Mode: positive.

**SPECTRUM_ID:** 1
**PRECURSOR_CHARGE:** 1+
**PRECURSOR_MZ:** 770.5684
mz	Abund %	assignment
184.0740	23	C5H15NO4P+
579.5393	3
580.5383	4
581.5417	25
717.5954	2
753.5562	2
770.5702	100	C43H81NO8P+ precursor
END
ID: Formula only (level 4): ion C43H81NO8P+; adduct uncertain. tR 6.3 min.

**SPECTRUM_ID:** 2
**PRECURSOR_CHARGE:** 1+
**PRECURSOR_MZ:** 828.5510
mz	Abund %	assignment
146.9820	1
184.0745	1
623.5034	2
645.4853	16
769.4785	18	C43H71NaO8P+ (loss of C3H9N)
770.5657	4
828.5516	100	C46H80NNaO8P+ precursor
END
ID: C46H80NNaO8P+; most likely C46H80NO8P as [M+Na]+. No structure assigned. Likely class: Glycerophospholipids. Estimated probability 0.92. tR 6.3 min.

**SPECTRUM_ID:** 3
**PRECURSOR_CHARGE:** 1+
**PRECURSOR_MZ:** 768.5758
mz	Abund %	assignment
184.0735	14
185.0769	2
579.5353	100	C37H71O4+
751.5494	7	C40H80O10P+ (loss of NH3)
758.5695	16
759.5728	36
760.5759	32
761.5750	13
768.5773	22	C40H83NO10P+ precursor
END
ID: Fragments are those of a phosphatidylglycerol (or its isomer BMP). Mass fits PG 34:0, C40H79O10P, as [M+NH4]+. Sum composition; the individual chains are not resolved. tR 6.4 min.

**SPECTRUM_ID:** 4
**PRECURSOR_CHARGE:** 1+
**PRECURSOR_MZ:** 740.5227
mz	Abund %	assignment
313.2746	10	C19H37O3+
599.5034	100	C39H67O4+
740.5243	86	C41H75NO8P+ precursor
END
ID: The ion is C41H75NO8P+. Likely class: Glycerophospholipids. Estimated probability 1.00. tR 6.5 min.

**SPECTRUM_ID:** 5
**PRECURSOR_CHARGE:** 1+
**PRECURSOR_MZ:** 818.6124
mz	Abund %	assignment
184.0732	17	C5H15NO4P+
635.5002	1	C35H72O7P+
759.4915	1
759.5685	1	C46H80O6P+ (loss of C2H5NO)
760.5807	21	C46H81O6P+•
806.5659	1
815.9796	1
818.6041	100	C48H85NO7P+ precursor
END
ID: C48H85NO7P+; most likely C48H84NO7P as [M+H]+. No structure assigned. Likely class: Glycerophospholipids. Estimated probability 0.95. tR 6.8 min.

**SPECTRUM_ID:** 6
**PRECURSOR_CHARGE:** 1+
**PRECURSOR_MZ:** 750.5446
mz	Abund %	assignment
269.2269	1
292.3022	1	C20H38N+
361.2745	27	C23H37O3+
364.2613	3	C18H39NO4P+
387.2903	7	C25H39O3+
390.2766	20	C20H41NO4P+
484.2856	3	C25H43NO6P+
609.5244	15
732.5356	1	C43H75NO6P+ (loss of H2O)
750.5441	100	C43H77NO7P+ precursor
END
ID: C43H77NO7P+; most likely C43H76NO7P as [M+H]+. No structure assigned. Likely class: Glycerophospholipids. Estimated probability 0.99. tR 6.9 min.

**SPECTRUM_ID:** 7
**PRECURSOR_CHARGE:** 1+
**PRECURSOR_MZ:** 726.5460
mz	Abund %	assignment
337.2745	32	C21H37O3+
339.2894	2	C21H39O3+
362.2784	2
363.2859	2
390.2752	17	C20H41NO4P+
460.2917	2
585.5245	27	C39H69O3+
667.4889	2
709.4968	4
726.5430	100	C41H77NO7P+ precursor
END
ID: Lipid PE O-36:4 (C41H76NO7P, [M+H]+); chains and positions are not fixed. Estimated probability 0.98. tR 6.9 min.

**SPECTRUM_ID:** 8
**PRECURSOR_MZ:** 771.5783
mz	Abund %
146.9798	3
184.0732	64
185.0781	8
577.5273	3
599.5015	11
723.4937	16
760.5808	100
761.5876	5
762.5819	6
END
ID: Not annotated. tR 6.9 min.

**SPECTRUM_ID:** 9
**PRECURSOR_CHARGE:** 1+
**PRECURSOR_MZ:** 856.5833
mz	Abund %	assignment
184.0735	1
651.5384	1	C43H71O4+
673.5160	14
797.5092	16	C45H75NaO8P+ (loss of C3H9N)
798.6024	9
856.5841	100	C48H84NNaO8P+ precursor
END
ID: C48H84NNaO8P+; most likely C48H84NO8P as [M+Na]+. No structure assigned. Likely class: Glycerophospholipids. Estimated probability 0.91. tR 7.0 min.

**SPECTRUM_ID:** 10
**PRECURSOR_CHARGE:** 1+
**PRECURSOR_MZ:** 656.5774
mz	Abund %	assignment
281.2488	3
341.3041	25	C21H41O3+
355.2843	14	C21H39O4+
591.3711	4
621.5436	100	C39H73O5+ (loss of H2O + NH3)
639.5582	9	C39H75O6+ (loss of NH3)
656.5810	26	C39H78NO6+ precursor
END
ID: Tentative composition C39H78NO6+. tR 7.1 min.

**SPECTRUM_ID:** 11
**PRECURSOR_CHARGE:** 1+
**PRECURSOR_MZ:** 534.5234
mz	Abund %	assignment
252.2689	7	C17H34N+
264.2693	83	C18H34N+
270.2803	2
282.2805	11	C18H36NO+
504.5149	3
516.5150	9	C35H66NO+ (loss of H2O)
534.5267	100	C35H68NO2+ precursor
END
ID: The ion is C35H68NO2+. Likely class: Sphingolipids. Estimated probability 1.00. tR 7.2 min.

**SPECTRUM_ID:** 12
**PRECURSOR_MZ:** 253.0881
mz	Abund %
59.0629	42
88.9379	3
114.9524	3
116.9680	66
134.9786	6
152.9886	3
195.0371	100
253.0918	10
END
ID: Unknown. tR 7.3 min.

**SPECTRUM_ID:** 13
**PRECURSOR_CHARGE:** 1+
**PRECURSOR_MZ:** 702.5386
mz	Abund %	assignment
311.2562	3
313.2775	6	C22H35N+•
339.2898	35	C21H39O3+
355.0688	2
364.2589	17
371.1014	2
462.2947	3
561.5200	9
561.5466	2
702.5422	100	C39H77NO7P+ precursor
END
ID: C39H77NO7P+; most likely C39H76NO7P as [M+H]+. No structure assigned. Likely class: Glycerophospholipids. Estimated probability 0.98. tR 7.3 min.

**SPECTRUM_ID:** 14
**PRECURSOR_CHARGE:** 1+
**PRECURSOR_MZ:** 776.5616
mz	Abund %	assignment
184.0726	5	C5H15NO4P+
185.0764	1
307.2994	1
385.2749	31	C25H37O3+
392.2930	15	C20H43NO4P+
508.2802	2	C27H43NO6P+
635.5367	9
718.5799	2
758.5593	1
776.5634	100	C45H79NO7P+ precursor
END
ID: The ion is C45H79NO7P+. Likely class: Glycerophospholipids. Estimated probability 1.00. tR 7.3 min.

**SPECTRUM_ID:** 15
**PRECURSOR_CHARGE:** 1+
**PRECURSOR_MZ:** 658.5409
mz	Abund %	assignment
285.2227	5	C20H29O+
337.2745	44	C21H37O3+
339.2904	41	C21H39O3+
359.2595	6	C23H35O3+
361.2747	9	C23H37O3+
605.5531	12
623.5022	35	C41H67O4+ (loss of H2O + NH3)
623.5536	17
641.5148	49	C41H69O5+ (loss of NH3)
658.5417	100	C41H72NO5+ precursor
END
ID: diacylglycerol; DG 38:6; C41H68O5; [M+NH4]+. Only the total of carbons and double bonds is known. tR 7.4 min.

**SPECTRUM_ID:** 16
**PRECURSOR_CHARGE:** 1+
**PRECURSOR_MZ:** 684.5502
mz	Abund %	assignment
313.2650	6
337.2739	36	C21H37O3+
339.2919	7	C21H39O3+
387.2925	25	C25H39O3+
411.2964	7
439.3503	9
467.3889	8	C32H51O2+
495.4417	6	C31H59O4+
649.5184	40	C43H69O4+ (loss of H2O + NH3)
667.5318	100	C43H71O5+ (loss of NH3)
END
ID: C43H74NO5+; most likely C43H70O5 as [M+NH4]+. No structure assigned. Likely class: Glycerolipids. Estimated probability 0.91. tR 7.4 min.

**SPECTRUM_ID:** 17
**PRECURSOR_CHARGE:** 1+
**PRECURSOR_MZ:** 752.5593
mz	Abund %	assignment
203.1796	2	C15H23+
269.2280	2
294.3170	2	C20H40N+
307.3007	3	C21H39O+
361.2753	50	C23H37O3+
392.2945	32
484.2836	5	C25H43NO6P+
611.5430	19	C41H71O3+
734.5488	3	C43H77NO6P+ (loss of H2O)
752.5615	100	C43H79NO7P+ precursor
END
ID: Lipid PE O-38:5 (C43H78NO7P, [M+H]+); chains and positions are not fixed. Estimated probability 0.99. tR 7.4 min.

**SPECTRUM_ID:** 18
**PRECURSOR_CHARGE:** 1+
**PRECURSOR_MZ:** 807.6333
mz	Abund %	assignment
184.0723	1
624.5695	14
748.5641	23	C42H80NNaO6P+ (loss of C3H9N)
807.6363	100	C45H89N2NaO6P+ precursor
END
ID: Lipid SM 40:2;O2 (C45H89N2O6P, [M+Na]+); chains and positions are not fixed. Estimated probability 0.99. tR 7.5 min.

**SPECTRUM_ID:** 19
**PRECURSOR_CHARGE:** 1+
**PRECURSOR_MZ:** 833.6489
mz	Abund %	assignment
650.5858	13
774.5781	23	C44H82NNaO6P+ (loss of C3H9N)
775.6136	1
830.9723	1
833.6521	100	C47H91N2NaO6P+ precursor
END
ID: Lipid SM 42:3;O2 (C47H91N2O6P, [M+Na]+); chains and positions are not fixed. Estimated probability 0.97. tR 7.6 min.

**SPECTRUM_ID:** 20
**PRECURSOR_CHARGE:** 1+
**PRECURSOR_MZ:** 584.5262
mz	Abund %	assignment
285.2441	11	C17H33O3+
311.2589	11	C19H35O3+
313.2745	14	C19H37O3+
339.2900	14	C21H39O3+
549.4896	100	C35H65O4+ (loss of H2O + NH3)
567.4950	3
584.5276	17	C35H70NO5+ precursor
END
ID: C35H70NO5+; most likely C35H66O5 as [M+NH4]+. No structure assigned. Likely class: Glycerolipids. Estimated probability 1.00. tR 7.6 min.

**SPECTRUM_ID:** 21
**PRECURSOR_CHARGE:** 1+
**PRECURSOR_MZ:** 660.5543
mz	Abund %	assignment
289.2519	11	C20H33O+
337.2701	33
339.2891	21	C21H39O3+
361.2747	14	C23H37O3+
363.2879	12	C23H39O3+
625.4608	22
625.5160	79
643.5274	77	C41H71O5+ (loss of NH3)
643.5657	10
660.5604	100	C41H74NO5+ precursor
END
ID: [M+NH4]+ of DG 38:5, C41H70O5 (rule-based lipid annotation). tR 7.6 min.

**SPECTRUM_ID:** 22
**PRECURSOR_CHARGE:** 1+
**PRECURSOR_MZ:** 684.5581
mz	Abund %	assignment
339.2910	90	C21H39O3+
341.3033	20
383.3165	18	C23H43O4+
385.2776	9
649.5198	25	C43H69O4+ (loss of H2O + NH3)
649.5778	94
667.5135	11
667.5405	19
667.5844	12
684.5538	100	C43H74NO5+ precursor
END
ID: Fragments are those of a diacylglycerol. Mass fits DG 18:1_22:6, C43H70O5, as [M+NH4]+. Chain lengths come from the fragments; sn-positions and double-bond positions are open. tR 7.6 min.

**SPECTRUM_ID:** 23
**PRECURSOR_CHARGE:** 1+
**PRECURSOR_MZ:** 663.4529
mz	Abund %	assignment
327.0778	1
383.1398	5	C22H24O4P+
439.2043	11	C26H32O4P+
485.3985	1
495.2671	37	C30H40O4P+
551.3297	33	C34H48O4P+
607.3900	35	C38H56O4P+ (loss of C4H8)
663.4528	100	C42H64O4P+ precursor
END
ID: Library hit: Tris(2,4-di-tert-butylphenyl)phosphate; C42H63O4P; [M+H]+; CC(C)(C)c1ccc(OP(=O)(Oc2ccc(C(C)(C)C)cc2C(C)(C)C)Oc2ccc(C(C)(C)C)cc2C(C)(C)C)c(C(C)(C)C)c1. (Organic acids and derivatives > Organic phosphoric acids and derivatives). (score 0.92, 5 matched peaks). tR 7.8 min.

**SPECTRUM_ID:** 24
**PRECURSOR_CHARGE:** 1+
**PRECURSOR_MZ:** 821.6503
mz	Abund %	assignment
184.0737	1
638.5839	13
762.5762	24	C43H82NNaO6P+ (loss of C3H9N)
763.5974	1	C44H85NaO6P+ (loss of C2H6N2)
821.6509	100	C46H91N2NaO6P+ precursor
END
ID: C46H91N2NaO6P+; most likely C46H91N2O6P as [M+Na]+. No structure assigned. Likely class: Sphingolipids. Estimated probability 0.99. tR 7.8 min.

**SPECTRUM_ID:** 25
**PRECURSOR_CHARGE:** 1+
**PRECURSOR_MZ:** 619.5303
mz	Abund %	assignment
236.2345	2
289.2602	3
337.2732	5	C21H37O3+
339.2789	3
339.3035	5	C25H39+
527.4874	7
545.4971	8	C36H65O3+ (loss of C3H6O2)
601.5235	35	C39H69O4+ (loss of H2O)
601.5756	3
619.5311	100	C39H71O5+ precursor
END
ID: C39H71O5+; most likely C39H70O5 as [M+H]+. No structure assigned. Likely class: Glycerolipids. Estimated probability 0.93. tR 7.8 min.

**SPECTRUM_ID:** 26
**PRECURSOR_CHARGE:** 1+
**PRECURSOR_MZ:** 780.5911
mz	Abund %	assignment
184.0741	1
389.3054	32	C25H41O3+
392.2932	12
466.3279	1
512.3188	2
597.4849	2
639.5723	8	C43H75O3+
721.4772	3
762.5809	1
780.5850	100	C45H83NO7P+ precursor
END
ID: [M+H]+ of C45H82NO7P. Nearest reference: PE O-40:5; the fit is partial. (ether phosphatidylethanolamine). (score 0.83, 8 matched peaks). tR 7.8 min.

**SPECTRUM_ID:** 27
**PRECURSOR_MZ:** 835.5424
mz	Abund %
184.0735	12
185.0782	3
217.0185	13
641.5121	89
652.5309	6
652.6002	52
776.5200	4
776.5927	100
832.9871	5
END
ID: Unassigned. tR 7.8 min.

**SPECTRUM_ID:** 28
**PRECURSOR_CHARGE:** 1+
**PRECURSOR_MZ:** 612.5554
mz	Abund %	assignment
265.2526	2
313.2747	77	C19H37O3+
339.2905	78	C21H39O3+
577.5198	100	C37H69O4+ (loss of H2O + NH3)
595.5308	10	C37H71O5+ (loss of NH3)
612.5565	23	C37H74NO5+ precursor
END
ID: Level 3: DG 16:0_18:1 | C37H70O5 | [M+NH4]+. tR 8.0 min.

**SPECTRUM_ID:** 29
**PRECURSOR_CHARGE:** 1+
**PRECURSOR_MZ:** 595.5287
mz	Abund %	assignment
236.2357	12
237.2423	9
264.2694	9
265.2722	12
313.2751	52	C19H37O3+
339.2906	46	C21H39O3+
401.1989	12
577.5191	100	C37H69O4+ (loss of H2O)
577.5718	78
595.5309	53	C37H71O5+ precursor
END
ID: C37H71O5+; most likely C37H70O5 as [M+H]+. No structure assigned. Likely class: Glycerolipids. Estimated probability 0.99. tR 8.1 min.

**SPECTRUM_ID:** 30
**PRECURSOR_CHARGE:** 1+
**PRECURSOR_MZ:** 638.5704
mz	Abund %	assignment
265.2539	3
339.2906	100	C21H39O3+
603.5356	73	C39H71O4+ (loss of H2O + NH3)
621.5452	9	C39H73O5+ (loss of NH3)
638.5724	35	C39H76NO5+ precursor
END
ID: [M+NH4]+ of DG 18:1_18:1, C39H72O5 (rule-based lipid annotation). Double-bond positions are not determined. tR 8.1 min.

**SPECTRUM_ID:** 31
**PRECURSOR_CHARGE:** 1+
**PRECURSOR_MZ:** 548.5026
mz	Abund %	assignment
107.0498	20	C7H7O+
149.0602	55	C9H9O2+
163.1118	9	C11H15O+
167.0707	29	C9H11O3+
205.1222	4	C13H17O2+
219.1742	5	C15H23O+
419.3519	96	C27H47O3+
475.4153	100	C31H55O3+ (loss of C4H11N)
531.4774	18	C35H63O3+ (loss of NH3)
548.5047	62	C35H66NO3+ precursor
END
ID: The ion is C35H66NO3+. Likely class: Fatty Acyls. Estimated probability 1.00. tR 8.2 min.

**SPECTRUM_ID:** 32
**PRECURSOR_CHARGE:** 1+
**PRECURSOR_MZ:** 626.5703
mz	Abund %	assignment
313.2756	5	C19H37O3+
325.2743	3
327.2913	23	C20H39O3+
339.2893	20	C21H39O3+
341.3042	4
353.3051	6	C22H41O3+
589.6305	2
591.5330	100	C38H71O4+ (loss of H2O + NH3)
609.5504	6	C38H73O5+ (loss of NH3)
626.5745	29	C38H76NO5+ precursor
END
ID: Lipid: DG 17:0_18:1 (C38H72O5, [M+NH4]+). tR 8.3 min.

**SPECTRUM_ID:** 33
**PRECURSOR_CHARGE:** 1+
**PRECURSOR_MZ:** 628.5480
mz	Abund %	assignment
355.0653	4
355.2863	20	C21H39O4+
383.3159	29	C23H43O4+
411.3475	41	C25H47O4+
439.3820	21	C27H51O4+
467.4110	26	C29H55O4+
495.4431	12	C31H59O4+
523.4794	8	C36H61NO+•
593.5458	9
628.5509	100	C37H74NO6+ precursor
END
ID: triacylglycerol; TG 34:0; C37H70O6; [M+NH4]+. Sum composition; the individual chains are not resolved. tR 8.4 min.

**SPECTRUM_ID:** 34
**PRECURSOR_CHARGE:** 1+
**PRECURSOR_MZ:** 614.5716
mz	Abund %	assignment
313.2744	36	C19H37O3+
341.3056	39	C21H41O3+
579.5328	100	C37H71O4+ (loss of H2O + NH3)
597.5461	5	C37H73O5+ (loss of NH3)
614.5710	10	C37H76NO5+ precursor
END
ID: Level 3: DG 16:0_18:0 | C37H72O5 | [M+NH4]+. The spectrum gives chain length, not branching or attachment site. tR 8.4 min.

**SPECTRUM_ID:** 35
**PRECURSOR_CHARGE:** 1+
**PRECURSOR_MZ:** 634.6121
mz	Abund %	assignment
250.2539	6	C17H32N+
262.2526	38	C18H32N+
280.2627	6	C18H34NO+
313.2709	5
341.3051	4	C21H41O3+
531.0092	2
579.5355	8
598.5930	10	C41H76NO+ (loss of 2 H2O)
616.6016	100	C41H78NO2+ (loss of H2O)
634.6146	26	C41H80NO3+ precursor
END
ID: C41H80NO3+; most likely C41H79NO3 as [M+H]+. No structure assigned. Estimated probability 0.99. tR 8.4 min.

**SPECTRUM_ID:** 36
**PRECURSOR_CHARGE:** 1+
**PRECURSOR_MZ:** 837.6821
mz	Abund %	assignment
654.6132	11
778.6074	23	C44H86NNaO6P+ (loss of C3H9N)
834.9819	1
837.6802	100	C47H95N2NaO6P+ precursor
END
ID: Lipid SM 42:1;O2 (C47H95N2O6P, [M+Na]+); chains and positions are not fixed. Estimated probability 0.94. tR 8.5 min.

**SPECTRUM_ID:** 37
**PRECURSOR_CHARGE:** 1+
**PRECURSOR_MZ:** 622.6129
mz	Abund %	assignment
250.2529	2
252.2695	4	C17H34N+
264.2691	47	C18H34N+
282.2811	7	C18H36NO+
574.5917	2
586.5938	10	C40H76NO+ (loss of 2 H2O)
604.6040	100	C40H78NO2+ (loss of H2O)
622.6127	20	C40H80NO3+ precursor
END
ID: ceramide; Cer 18:1;O2/22:0; C40H79NO3; [M+H]+. tR 8.5 min.

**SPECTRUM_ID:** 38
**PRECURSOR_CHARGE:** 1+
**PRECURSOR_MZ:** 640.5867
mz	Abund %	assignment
339.2905	32	C21H39O3+
341.3066	33	C21H41O3+
605.5525	100	C39H73O4+ (loss of H2O + NH3)
623.5638	5	C39H75O5+ (loss of NH3)
640.5876	26	C39H78NO5+ precursor
END
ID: DG 18:0_18:1, C39H74O5, [M+NH4]+; diacylglycerol by its class-specific fragments. Double-bond positions are not determined. tR 8.5 min.

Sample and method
Species: Homo sapiens
This injection: material: fasted plasma; clinical group: healthy control; method: positive mode QTOF
Data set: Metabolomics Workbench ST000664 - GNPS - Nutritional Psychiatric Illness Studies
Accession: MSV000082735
